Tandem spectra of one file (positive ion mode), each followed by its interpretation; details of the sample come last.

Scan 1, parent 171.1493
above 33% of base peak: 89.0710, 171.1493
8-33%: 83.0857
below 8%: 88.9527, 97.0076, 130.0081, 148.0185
Likely formula C9H18N2O ([M+H]+, ion C9H19N2O+). It comes off at 5.6 min.
Fragment ions: 83.0857: C6H11+; 89.0710: C3H9N2O+; 171.1493: C9H19N2O+ precursor
Possible structures for C9H18N2O [M+H]+ (probability): 0.08 2-amino-N-cyclohexylpropanamide, CC(N)C(=O)NC1CCCCC1; 0.04 2-(methylamino)-N-(1-methylcyclopentyl)acetamide, CNCC(=O)NC1(C)CCCC1; 0.04 1-Cyclohexyl-3-ethylurea, CCNC(=O)NC1CCCCC1; 0.84 other

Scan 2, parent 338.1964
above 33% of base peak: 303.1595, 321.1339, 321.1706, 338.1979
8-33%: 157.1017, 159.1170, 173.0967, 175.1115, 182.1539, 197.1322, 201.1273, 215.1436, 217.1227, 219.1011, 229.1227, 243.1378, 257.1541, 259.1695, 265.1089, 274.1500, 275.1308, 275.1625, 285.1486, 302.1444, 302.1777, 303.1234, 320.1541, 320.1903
Likely formula C18H24O5 ([M+NH4]+, ion C18H28NO5+). It comes off at 5.3 min.
Fragment ions: 157.1017: C12H13+; 159.1170: C12H15+; 173.0967: C12H13O+; 175.1115: C12H15O+; 182.1539: C11H20NO+; 197.1322: C15H17+; 201.1273: C14H17O+; 215.1436: C15H19O+; 217.1227: C14H17O2+; 219.1011: C13H15O3+; 229.1227: C15H17O2+; 243.1378: C16H19O2+; 257.1541: C17H21O2+; 259.1695: C17H23O2+; 285.1486: C18H21O3+; 303.1595: C18H23O4+; 321.1706: C18H25O5+; 338.1979: C18H28NO5+ precursor

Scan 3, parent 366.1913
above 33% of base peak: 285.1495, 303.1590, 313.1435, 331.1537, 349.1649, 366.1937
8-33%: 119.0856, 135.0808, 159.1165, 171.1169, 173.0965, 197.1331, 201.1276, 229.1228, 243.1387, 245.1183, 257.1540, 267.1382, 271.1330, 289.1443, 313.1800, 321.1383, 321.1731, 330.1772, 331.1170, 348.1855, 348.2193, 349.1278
Likely formula C19H24O6 ([M+NH4]+, ion C19H28NO6+). It comes off at 5.3 min.
Fragment ions: 119.0856: C9H11+; 135.0808: C9H11O+; 159.1165: C12H15+; 171.1169: C13H15+; 173.0965: C12H13O+; 197.1331: C15H17+; 201.1276: C14H17O+; 229.1228: C15H17O2+; 243.1387: C16H19O2+; 245.1183: C15H17O3+; 257.1540: C17H21O2+; 267.1382: C18H19O2+; 271.1330: C17H19O3+; 285.1495: C18H21O3+; 289.1443: C17H21O4+; 303.1590: C18H23O4+; 313.1435: C19H21O4+; 331.1537: C19H23O5+; 349.1649: C19H25O6+; 366.1937: C19H28NO6+ precursor

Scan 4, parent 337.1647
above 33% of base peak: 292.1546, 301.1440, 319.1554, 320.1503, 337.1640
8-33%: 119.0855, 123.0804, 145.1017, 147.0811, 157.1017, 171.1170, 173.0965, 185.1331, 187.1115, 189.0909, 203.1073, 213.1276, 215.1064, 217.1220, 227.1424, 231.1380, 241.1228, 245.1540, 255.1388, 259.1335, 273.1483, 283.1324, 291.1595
Likely formula C18H24O6 ([M+H]+, ion C18H25O6+). It comes off at 5.4 min.
Fragment ions: 119.0855: C9H11+; 123.0804: C8H11O+; 145.1017: C11H13+; 147.0811: C10H11O+; 157.1017: C12H13+; 171.1170: C13H15+; 173.0965: C12H13O+; 185.1331: C14H17+; 187.1115: C13H15O+; 189.0909: C12H13O2+; 203.1073: C13H15O2+; 213.1276: C15H17O+; 215.1064: C14H15O2+; 217.1220: C14H17O2+; 227.1424: C16H19O+; 231.1380: C15H19O2+; 241.1228: C16H17O2+; 245.1540: C16H21O2+; 255.1388: C17H19O2+; 259.1335: C16H19O3+; 273.1483: C17H21O3+; 283.1324: C18H19O3+; 291.1595: C17H23O4+; 301.1440: C18H21O4+; 319.1554: C18H23O5+; 337.1640: C18H25O6+ precursor

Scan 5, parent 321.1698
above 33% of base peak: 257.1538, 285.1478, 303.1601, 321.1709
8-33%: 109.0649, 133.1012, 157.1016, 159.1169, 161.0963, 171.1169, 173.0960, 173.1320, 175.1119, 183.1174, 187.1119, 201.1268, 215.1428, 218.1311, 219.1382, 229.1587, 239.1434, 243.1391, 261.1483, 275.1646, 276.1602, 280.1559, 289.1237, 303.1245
The ion is C18H25O5+. It comes off at 5.4 min.
Fragment ions: 109.0649: C7H9O+; 133.1012: C10H13+; 157.1016: C12H13+; 159.1169: C12H15+; 161.0963: C11H13O+; 171.1169: C13H15+; 173.0960: C12H13O+; 173.1320: C13H17+; 175.1119: C12H15O+; 183.1174: C14H15+; 187.1119: C13H15O+; 201.1268: C14H17O+; 215.1428: C15H19O+; 218.1311: C14H18O2+•; 219.1382: C14H19O2+; 229.1587: C16H21O+; 239.1434: C17H19O+; 243.1391: C16H19O2+; 257.1538: C17H21O2+; 261.1483: C16H21O3+; 275.1646: C17H23O3+; 285.1478: C18H21O3+; 303.1601: C18H23O4+; 321.1709: C18H25O5+ precursor

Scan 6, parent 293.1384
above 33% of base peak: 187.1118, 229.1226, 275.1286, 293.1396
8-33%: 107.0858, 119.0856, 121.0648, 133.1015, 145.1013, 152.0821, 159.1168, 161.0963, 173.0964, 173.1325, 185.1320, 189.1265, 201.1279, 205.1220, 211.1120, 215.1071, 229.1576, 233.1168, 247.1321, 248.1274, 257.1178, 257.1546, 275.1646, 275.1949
The ion is C16H21O5+. It comes off at 5.4 min.
Fragment ions: 107.0858: C8H11+; 119.0856: C9H11+; 121.0648: C8H9O+; 133.1015: C10H13+; 145.1013: C11H13+; 159.1168: C12H15+; 161.0963: C11H13O+; 173.0964: C12H13O+; 173.1325: C13H17+; 185.1320: C14H17+; 187.1118: C13H15O+; 201.1279: C14H17O+; 205.1220: C13H17O2+; 211.1120: C15H15O+; 215.1071: C14H15O2+; 229.1226: C15H17O2+; 233.1168: C14H17O3+; 257.1178: C16H17O3+; 275.1286: C16H19O4+; 293.1396: C16H21O5+ precursor

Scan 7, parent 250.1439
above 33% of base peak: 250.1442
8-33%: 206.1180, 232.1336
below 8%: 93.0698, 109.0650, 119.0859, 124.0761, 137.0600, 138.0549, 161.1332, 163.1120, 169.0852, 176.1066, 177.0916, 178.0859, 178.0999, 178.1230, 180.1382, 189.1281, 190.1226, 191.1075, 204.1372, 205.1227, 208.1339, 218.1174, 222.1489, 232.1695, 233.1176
The ion is C14H20NO3+. It comes off at 5.4 min.
Fragment ions: 93.0698: C7H9+; 109.0650: C7H9O+; 119.0859: C9H11+; 124.0761: C7H10NO+; 137.0600: C8H9O2+; 138.0549: C7H8NO2+; 161.1332: C12H17+; 163.1120: C11H15O+; 169.0852: C9H13O3+; 176.1066: C11H14NO+; 177.0916: C11H13O2+; 178.0859: C10H12NO2+; 178.0999: C11H14O2+•; 178.1230: C11H16NO+; 180.1382: C11H18NO+; 189.1281: C13H17O+; 190.1226: C12H16NO+; 191.1075: C12H15O2+; 205.1227: C13H17O2+; 206.1180: C12H16NO2+; 208.1339: C12H18NO2+; 218.1174: C13H16NO2+; 222.1489: C13H20NO2+; 232.1336: C14H18NO2+; 233.1176: C14H17O3+; 250.1442: C14H20NO3+ precursor

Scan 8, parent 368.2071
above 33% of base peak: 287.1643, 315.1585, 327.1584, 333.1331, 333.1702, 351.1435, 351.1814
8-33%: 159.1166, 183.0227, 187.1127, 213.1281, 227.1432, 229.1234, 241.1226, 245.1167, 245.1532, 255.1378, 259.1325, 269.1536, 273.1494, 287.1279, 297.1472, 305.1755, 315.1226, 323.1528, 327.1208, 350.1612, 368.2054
Likely formula C19H26O6 ([M+NH4]+, ion C19H30NO6+). It comes off at 5.3 min.
Fragment ions: 159.1166: C12H15+; 187.1127: C13H15O+; 227.1432: C16H19O+; 241.1226: C16H17O2+; 245.1532: C16H21O2+; 255.1378: C17H19O2+; 259.1325: C16H19O3+; 269.1536: C18H21O2+; 273.1494: C17H21O3+; 287.1279: C17H19O4+; 287.1643: C18H23O3+; 305.1755: C18H25O4+; 315.1585: C19H23O4+; 333.1702: C19H25O5+; 351.1814: C19H27O6+; 368.2054: C19H30NO6+ precursor

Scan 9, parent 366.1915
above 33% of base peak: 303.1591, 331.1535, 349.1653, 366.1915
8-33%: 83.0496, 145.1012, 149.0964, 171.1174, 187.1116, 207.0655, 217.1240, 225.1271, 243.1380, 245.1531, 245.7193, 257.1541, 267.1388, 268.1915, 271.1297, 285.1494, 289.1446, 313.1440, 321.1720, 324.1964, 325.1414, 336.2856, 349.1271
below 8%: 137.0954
The ion is C19H28NO6+. It comes off at 5.4 min.
Fragment ions: 83.0496: C5H7O+; 137.0954: C9H13O+; 145.1012: C11H13+; 149.0964: C10H13O+; 171.1174: C13H15+; 187.1116: C13H15O+; 207.0655: C11H11O4+; 225.1271: C16H17O+; 243.1380: C16H19O2+; 245.1531: C16H21O2+; 257.1541: C17H21O2+; 267.1388: C18H19O2+; 268.1915: C15H26NO3+; 285.1494: C18H21O3+; 289.1446: C17H21O4+; 303.1591: C18H23O4+; 313.1440: C19H21O4+; 331.1535: C19H23O5+; 349.1653: C19H25O6+; 366.1915: C19H28NO6+ precursor

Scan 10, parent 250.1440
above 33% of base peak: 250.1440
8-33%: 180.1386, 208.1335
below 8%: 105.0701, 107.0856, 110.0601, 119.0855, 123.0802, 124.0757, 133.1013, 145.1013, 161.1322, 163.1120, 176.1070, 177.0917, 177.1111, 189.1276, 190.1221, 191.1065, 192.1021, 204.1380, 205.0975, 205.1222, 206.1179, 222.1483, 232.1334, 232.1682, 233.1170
The ion is C14H20NO3+. It comes off at 5.3 min.
Fragment ions: 105.0701: C8H9+; 107.0856: C8H11+; 110.0601: C6H8NO+; 119.0855: C9H11+; 123.0802: C8H11O+; 124.0757: C7H10NO+; 133.1013: C10H13+; 145.1013: C11H13+; 161.1322: C12H17+; 163.1120: C11H15O+; 176.1070: C11H14NO+; 177.0917: C11H13O2+; 180.1386: C11H18NO+; 189.1276: C13H17O+; 190.1221: C12H16NO+; 191.1065: C12H15O2+; 192.1021: C11H14NO2+; 204.1380: C13H18NO+; 205.1222: C13H17O2+; 206.1179: C12H16NO2+; 208.1335: C12H18NO2+; 222.1483: C13H20NO2+; 232.1334: C14H18NO2+; 233.1170: C14H17O3+; 250.1440: C14H20NO3+ precursor

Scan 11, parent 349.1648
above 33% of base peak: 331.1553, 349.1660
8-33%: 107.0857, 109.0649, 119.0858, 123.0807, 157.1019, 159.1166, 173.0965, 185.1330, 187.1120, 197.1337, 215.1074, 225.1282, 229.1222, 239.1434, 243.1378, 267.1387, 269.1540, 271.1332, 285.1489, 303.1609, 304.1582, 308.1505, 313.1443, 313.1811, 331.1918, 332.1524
The ion is C19H25O6+. It comes off at 5.3 min.
Fragment ions: 107.0857: C8H11+; 109.0649: C7H9O+; 119.0858: C9H11+; 123.0807: C8H11O+; 157.1019: C12H13+; 159.1166: C12H15+; 173.0965: C12H13O+; 185.1330: C14H17+; 187.1120: C13H15O+; 215.1074: C14H15O2+; 225.1282: C16H17O+; 229.1222: C15H17O2+; 239.1434: C17H19O+; 243.1378: C16H19O2+; 267.1387: C18H19O2+; 269.1540: C18H21O2+; 271.1332: C17H19O3+; 285.1489: C18H21O3+; 313.1443: C19H21O4+; 331.1553: C19H23O5+; 349.1660: C19H25O6+ precursor

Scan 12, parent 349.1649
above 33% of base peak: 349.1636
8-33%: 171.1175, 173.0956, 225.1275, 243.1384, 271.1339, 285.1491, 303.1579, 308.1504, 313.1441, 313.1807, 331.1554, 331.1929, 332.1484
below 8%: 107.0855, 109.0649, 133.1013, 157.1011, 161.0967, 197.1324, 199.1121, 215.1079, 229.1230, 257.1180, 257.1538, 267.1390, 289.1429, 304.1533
The ion is C19H25O6+. It comes off at 5.2 min.
Fragment ions: 107.0855: C8H11+; 109.0649: C7H9O+; 133.1013: C10H13+; 157.1011: C12H13+; 161.0967: C11H13O+; 171.1175: C13H15+; 173.0956: C12H13O+; 197.1324: C15H17+; 199.1121: C14H15O+; 225.1275: C16H17O+; 229.1230: C15H17O2+; 243.1384: C16H19O2+; 257.1180: C16H17O3+; 257.1538: C17H21O2+; 267.1390: C18H19O2+; 271.1339: C17H19O3+; 285.1491: C18H21O3+; 289.1429: C17H21O4+; 313.1441: C19H21O4+; 331.1554: C19H23O5+; 349.1636: C19H25O6+ precursor

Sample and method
Source given for the study: environmental samples
Mass spectrometer: Q Exactive
Extract: solid phase extraction (PPL), methanol
Method: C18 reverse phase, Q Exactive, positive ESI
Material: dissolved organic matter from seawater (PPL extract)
Project: Lab ETNP 2017 and 2018
MassIVE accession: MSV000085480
